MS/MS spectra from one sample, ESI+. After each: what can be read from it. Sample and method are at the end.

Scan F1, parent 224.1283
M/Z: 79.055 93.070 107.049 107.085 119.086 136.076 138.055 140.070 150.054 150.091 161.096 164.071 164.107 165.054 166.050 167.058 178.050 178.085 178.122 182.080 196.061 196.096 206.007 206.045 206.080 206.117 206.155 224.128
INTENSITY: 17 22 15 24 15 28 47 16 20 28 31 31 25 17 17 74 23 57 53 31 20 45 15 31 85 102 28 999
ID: The ion is C12H18NO3+. Estimated probability 0.99. Eluted at 68 s.
Assigned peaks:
224.128 C12H18NO3+ (precursor)
206.117 C12H16NO2+
196.096 C10H14NO3+
182.080 C9H12NO3+
178.122 C11H16NO+
178.085 C10H12NO2+
167.058 C8H9NO3+•
166.050 C8H8NO3+
165.054 C9H9O3+
164.107 C10H14NO+
164.071 C9H10NO2+
161.096 C11H13O+
150.091 C9H12NO+
150.054 C8H8NO2+
140.070 C7H10NO2+
138.055 C7H8NO2+
136.076 C8H10NO+
119.086 C9H11+
107.085 C8H11+
107.049 C7H7O+
93.070 C7H9+
79.055 C6H7+

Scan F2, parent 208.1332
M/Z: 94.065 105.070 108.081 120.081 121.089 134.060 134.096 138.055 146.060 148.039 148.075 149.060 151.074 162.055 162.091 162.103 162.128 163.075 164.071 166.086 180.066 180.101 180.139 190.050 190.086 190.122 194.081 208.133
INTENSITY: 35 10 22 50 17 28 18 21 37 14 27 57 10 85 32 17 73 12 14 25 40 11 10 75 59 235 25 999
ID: The ion is C12H18NO2+. Estimated probability 1.00. Eluted at 72 s.
Assigned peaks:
208.133 C12H18NO2+ (precursor)
190.122 C12H16NO+
180.139 C11H18NO+
180.101 C10H14NO2+
166.086 C9H12NO2+
164.071 C9H10NO2+
163.075 C10H11O2+
162.128 C11H16N+
162.091 C10H12NO+
149.060 C9H9O2+
148.075 C9H10NO+
146.060 C9H8NO+
138.055 C7H8NO2+
134.096 C9H12N+
134.060 C8H8NO+
120.081 C8H10N+
108.081 C7H10N+
105.070 C8H9+
94.065 C6H8N+

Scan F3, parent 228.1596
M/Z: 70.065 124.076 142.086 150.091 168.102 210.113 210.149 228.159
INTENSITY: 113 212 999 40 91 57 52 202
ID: Likely formula C12H21NO3 ([M+H]+, ion C12H22NO3+). Estimated probability 0.82. Eluted at 67 s.
Assigned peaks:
228.159 C12H22NO3+ (precursor)
210.149 C12H20NO2+
168.102 C9H14NO2+
150.091 C9H12NO+
142.086 C7H12NO2+
124.076 C7H10NO+
70.065 C4H8N+

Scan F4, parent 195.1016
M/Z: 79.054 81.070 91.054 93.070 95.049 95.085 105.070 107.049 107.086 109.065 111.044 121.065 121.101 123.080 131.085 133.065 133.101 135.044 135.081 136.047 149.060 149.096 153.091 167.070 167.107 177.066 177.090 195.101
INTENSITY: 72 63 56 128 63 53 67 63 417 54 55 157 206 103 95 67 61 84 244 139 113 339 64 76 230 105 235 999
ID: The ion is C11H15O3+. Estimated probability 1.00. Eluted at 73 s.
Assigned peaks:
195.101 C11H15O3+ (precursor)
177.090 C11H13O2+
167.107 C10H15O2+
167.070 C9H11O3+
153.091 C9H13O2+
149.096 C10H13O+
149.060 C9H9O2+
135.081 C9H11O+
135.044 C8H7O2+
133.065 C9H9O+
131.085 C10H11+
123.080 C8H11O+
121.065 C8H9O+
111.044 C6H7O2+
109.065 C7H9O+
107.086 C8H11+
107.049 C7H7O+
105.070 C8H9+
95.085 C7H11+
95.049 C6H7O+
93.070 C7H9+
91.054 C7H7+
81.070 C6H9+
79.054 C6H7+

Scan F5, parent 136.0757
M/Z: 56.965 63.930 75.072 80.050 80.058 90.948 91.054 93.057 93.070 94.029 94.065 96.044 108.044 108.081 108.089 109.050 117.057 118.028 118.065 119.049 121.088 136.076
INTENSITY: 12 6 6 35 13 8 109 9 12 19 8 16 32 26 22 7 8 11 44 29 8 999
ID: The ion is C8H10NO+. Estimated probability 1.00. Eluted at 69 s.
Assigned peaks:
136.076 C8H10NO+ (precursor)
119.049 C8H7O+
118.065 C8H8N+
108.081 C7H10N+
108.044 C6H6NO+
96.044 C5H6NO+
94.065 C6H8N+
94.029 C5H4NO+
93.070 C7H9+
91.054 C7H7+
80.050 C5H6N+

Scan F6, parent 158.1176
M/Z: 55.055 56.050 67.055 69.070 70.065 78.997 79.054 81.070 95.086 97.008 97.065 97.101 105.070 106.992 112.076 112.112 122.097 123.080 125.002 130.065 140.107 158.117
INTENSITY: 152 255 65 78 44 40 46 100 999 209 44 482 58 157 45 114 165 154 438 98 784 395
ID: The ion is C8H16NO2+. Estimated probability 0.99. Eluted at 73 s.
Assigned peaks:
158.117 C8H16NO2+ (precursor)
140.107 C8H14NO+
123.080 C8H11O+
122.097 C8H12N+
112.112 C7H14N+
112.076 C6H10NO+
105.070 C8H9+
97.101 C7H13+
97.065 C6H9O+
95.086 C7H11+
81.070 C6H9+
79.054 C6H7+
70.065 C4H8N+
69.070 C5H9+
67.055 C5H7+
56.050 C3H6N+
55.055 C4H7+

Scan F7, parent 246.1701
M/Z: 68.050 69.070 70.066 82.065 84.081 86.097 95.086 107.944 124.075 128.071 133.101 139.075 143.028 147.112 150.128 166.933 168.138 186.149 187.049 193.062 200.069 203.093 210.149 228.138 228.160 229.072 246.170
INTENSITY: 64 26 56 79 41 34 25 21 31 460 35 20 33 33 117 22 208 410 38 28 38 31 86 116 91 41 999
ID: The ion is C12H24NO4+. Estimated probability 0.98. Eluted at 71 s.
Assigned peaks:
246.170 C12H24NO4+ (precursor)
228.160 C12H22NO3+
210.149 C12H20NO2+
186.149 C10H20NO2+
168.138 C10H18NO+
150.128 C10H16N+
128.071 C6H10NO2+
124.075 C7H10NO+
95.086 C7H11+
86.097 C5H12N+
84.081 C5H10N+
82.065 C5H8N+
70.066 C4H8N+
69.070 C5H9+
68.050 C4H6N+

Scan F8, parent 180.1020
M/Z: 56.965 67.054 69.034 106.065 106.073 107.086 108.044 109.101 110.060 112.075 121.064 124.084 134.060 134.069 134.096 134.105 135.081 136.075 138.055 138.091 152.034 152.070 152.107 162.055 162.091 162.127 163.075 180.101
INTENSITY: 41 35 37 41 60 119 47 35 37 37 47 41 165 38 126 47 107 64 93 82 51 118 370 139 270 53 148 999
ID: The ion is C10H14NO2+. Estimated probability 1.00. Eluted at 70 s.
Assigned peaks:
180.101 C10H14NO2+ (precursor)
163.075 C10H11O2+
162.091 C10H12NO+
152.107 C9H14NO+
152.070 C8H10NO2+
138.091 C8H12NO+
138.055 C7H8NO2+
136.075 C8H10NO+
135.081 C9H11O+
134.096 C9H12N+
134.060 C8H8NO+
121.064 C8H9O+
112.075 C6H10NO+
110.060 C6H8NO+
109.101 C8H13+
108.044 C6H6NO+
107.086 C8H11+
106.065 C7H8N+
69.034 C4H5O+
67.054 C5H7+
Ranked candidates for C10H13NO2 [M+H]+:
0.15 fusaric acid, CCCCc1ccc(C(=O)O)nc1
0.85 other

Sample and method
Source given for the study: environmental samples
Instrument: Q Exactive
Study design: Environmental samples from many habitats (soil, sediment, water, plants, animals) contributed to the Earth Microbiome Project were profiled by untargeted LC-MS/MS. The design is a cross-habitat survey without a single intervention; blanks and QC mixes are included.
This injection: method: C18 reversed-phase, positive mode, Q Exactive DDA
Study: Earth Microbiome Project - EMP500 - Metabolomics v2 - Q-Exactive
